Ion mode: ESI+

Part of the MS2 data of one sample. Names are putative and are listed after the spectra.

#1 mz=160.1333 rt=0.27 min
• 160.133 999 C8H18NO2+ precursor
• 102.063 22
• 101.060 389 C5H9O2+ loss of C3H9N
• 86.096 8
• 83.049 37 C5H7O+ loss of C3H11NO
• 61.085 8
• 60.081 257 C3H10N+
• 59.050 14
• 55.055 84 C4H7+
#2 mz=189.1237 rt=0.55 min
• 189.124 37 C8H17N2O3+ precursor
• 172.116 69
• 172.097 39
• 171.113 346 C8H15N2O2+ loss of H2O
• 144.121 64
• 144.113 24
• 143.118 703 C7H15N2O+ loss of CH2O2
• 133.105 27
• 132.102 475 C6H14NO2+ loss of C2H3NO
• 130.050 32
• 129.102 35
• 128.107 29
• 116.090 47
• 115.087 474
• 98.060 125
• 87.100 59
• 86.097 999 C5H12N+
• 86.060 29
• 75.056 202 C2H7N2O+
• 72.081 47
• 69.070 44
#3 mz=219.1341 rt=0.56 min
• 219.134 134 C9H19N2O4+ precursor
• 202.108 324 C9H16NO4+ loss of NH3
• 201.124 45 C9H17N2O3+ loss of H2O
• 184.097 218 C9H14NO3+ loss of H2O + NH3
• 174.132 25
• 174.113 28
• 173.129 295 C8H17N2O2+ loss of CH2O2
• 172.952 102
• 166.086 26
• 156.102 25
• 154.942 34
• 142.086 50 C7H12NO2+ loss of C2H7NO2
• 133.106 35
• 132.102 483 C6H14NO2+ loss of C3H5NO2
• 128.107 20
• 124.076 118 C7H10NO+ loss of C2H9NO3
• 116.034 144 C4H6NO3+
• 103.075 75 C5H11O2+
• 98.024 73 C4H4NO2+
• 95.049 42 C6H7O+
• 90.055 999 C3H8NO2+
• 87.100 20
• 87.055 34
• 86.097 375 C5H12N+
• 85.065 74 C5H9O+
• 74.060 22
• 72.045 83 C3H6NO+
• 70.029 23
• 69.070 33
• 60.045 504 C2H6NO+
• 57.070 22
#4 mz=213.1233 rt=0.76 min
• 213.124 785 C10H17N2O3+ precursor
• 195.114 104 C10H15N2O2+ loss of H2O
• 190.925 78
• 185.104 616
• 177.104 74
• 172.952 262
• 170.080 336
• 169.097 100 C8H13N2O2+ loss of C2H4O
• 168.102 78 C9H14NO2+ loss of CH3NO
• 168.049 118
• 167.118 122 C9H15N2O+ loss of CH2O2
• 167.082 90 C8H11N2O2+ loss of C2H6O
• 167.045 161
• 167.034 92
• 158.928 91
• 154.942 194
• 139.123 115 C8H15N2+ loss of C2H2O3
• 136.076 89 C8H10NO+ loss of C2H7NO2
• 128.071 116 C6H10NO2+ loss of C4H7NO
• 126.091 81 C7H12NO+ loss of C3H5NO2
• 116.071 84 C5H10NO2+ loss of C5H7NO
• 114.055 150 C5H8NO2+ loss of C5H9NO
• 112.076 125 C6H10NO+
• 109.065 76 C7H9O+
• 107.086 85 C8H11+
• 100.112 115 C6H14N+
• 88.076 695 C4H10NO+
• 86.097 245 C5H12N+
• 86.060 160 C4H8NO+
• 84.960 110
• 84.081 134 C5H10N+
• 83.086 76 C6H11+
• 72.081 999 C4H10N+
• 70.065 773 C4H8N+
• 68.050 86 C4H6N+
• 55.055 73 C4H7+
#5 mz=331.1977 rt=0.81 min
• 313.187 148 C14H25N4O4+ loss of H2O
• 294.873 43
• 290.309 46
• 282.029 46
• 281.899 53
• 268.891 85
• 252.854 45
• 214.119 53 C9H16N3O3+
• 213.160 126 C11H21N2O2+
• 203.140 50 C9H19N2O3+
• 200.104 54 C8H14N3O3+
• 186.124 273 C8H16N3O2+
• 185.165 327 C10H21N2O+
• 183.077 85 C8H11N2O3+
• 182.093 129 C8H12N3O2+
• 172.108 127 C7H14N3O2+
• 164.930 89
• 157.931 48
• 157.134 45 C8H17N2O+
• 155.082 281 C7H11N2O2+
• 154.098 342 C7H12N3O+
• 147.077 64 C5H11N2O3+
• 132.102 510 C6H14NO2+
• 131.082 62 C5H11N2O2+
• 127.087 93 C6H11N2O+
• 118.087 48 C5H12NO2+
• 113.117 45
• 88.039 44 C3H6NO2+
• 87.100 68
• 86.097 999 C5H12N+
• 84.081 116 C5H10N+
• 84.044 46 C4H6NO+
• 83.061 146 C4H7N2+
• 72.083 46
• 72.081 300 C4H10N+
• 70.065 62 C4H8N+
#6 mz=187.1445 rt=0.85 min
• 187.144 270 C9H19N2O2+ precursor
• 169.134 31 C9H17N2O+ loss of H2O
• 146.137 83
• 145.134 999 C7H17N2O+ loss of C2H2O
• 129.111 74
• 128.107 830 C7H14NO+ (piece *CCCCCNC(C)=O)
• 87.100 35
• 86.097 627 C5H12N+
• 72.045 58 C3H6NO+
#7 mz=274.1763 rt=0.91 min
• 252.919 94
• 241.767 42
• 229.928 88
• 203.140 180 C9H19N2O3+ loss of C3H5NO
• 197.102 35
• 172.953 56
• 164.071 58 C9H10NO2+
• 157.134 76 C8H17N2O+
• 143.082 550 C6H11N2O2+
• 133.106 54
• 132.102 521 C6H14NO2+
• 116.090 92
• 115.087 999 C5H11N2O+
• 111.044 83 C6H7O2+
• 86.097 473 C5H12N+
• 83.928 31
• 72.081 40 C4H10N+
• 70.066 38
• 69.981 30
#8 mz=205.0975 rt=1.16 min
• 205.098 24 C11H13N2O2+ precursor
• 190.123 116
• 189.074 135
• 188.071 999 C11H10NO2+ loss of NH3
• 171.065 22
• 170.060 41 C11H8NO+ loss of H2O + NH3
• 169.086 26
• 163.940 30
• 159.092 57 C10H11N2+ loss of CH2O2
• 147.064 101
• 146.060 738 C9H8NO+ loss of C2H5NO
• 144.081 143 C10H10N+ loss of CH3NO2
• 140.144 37
• 132.082 36 C9H10N+ loss of C2H3NO2
• 129.055 200
• 128.951 33
• 120.081 30
• 118.066 67 C8H8N+ loss of C3H5NO2
• 116.053 41
• 111.044 50
• 109.065 59
• 91.888 20
• 90.977 34
• 81.070 25
• 72.081 46

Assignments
1 (160.1333): Ion formula C8H18NO2+; adduct and structure open.
2 (189.1237): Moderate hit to Gly-Leu, C(=O)(CN)NC(CC(C)C)C(=O)O; C8H16N2O3 as [M+H]+. The formula is firmer than the structure. The isomer Gly-Ile (CCC(C)C(NC(=O)CN)C(=O)O) fits about as well.
3 (219.1341): Ion C9H19N2O4+, likely [M+H]+ of C9H18N2O4; structure open.
Structure candidates for C9H18N2O4 [M+H]+, most likely first: Pantothenamide, CC(C)(CO)C(O)C(=O)NCCC(N)=O, p=0.47; CC(C)(CN)C(O)C(=O)NCCC(=O)O, p=0.04; other, p=0.49
4 (213.1233): Ion formula C10H17N2O3+; adduct and structure open.
5 (331.1977): Ion C14H27N4O5+, likely [M+H]+ of C14H26N4O5; structure open.
6 (187.1445): [M+H]+ of N-(5-acetamidopentyl)acetamide (C9H18N2O2); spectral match. CC(=O)NCCCCCNC(C)=O No standard was run, so an isomer is possible. (Carboxylic acids and derivatives)
7 (274.1763): Ion C12H24N3O4+, likely [M+H]+ of C12H23N3O4; structure open.
Structure candidates for C12H23N3O4 [M+H]+, most likely first: Ala-Ala-Leu, CC(C)CC(NC(=O)C(C)NC(=O)C(C)N)C(=O)O, p=0.19; Ala-Ala-Ile, CCC(C)C(NC(=O)C(C)NC(=O)C(C)N)C(=O)O, p=0.14; other, p=0.67
8 (205.0975): C11H12N2O2, [M+H]+: Tryptophan or an isomer (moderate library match). NC(Cc1c[nH]c2ccccc12)C(=O)O The isomer O=C(O)CNCc1c[nH]c2ccccc12 fits about as well. Class: Indoles and derivatives.
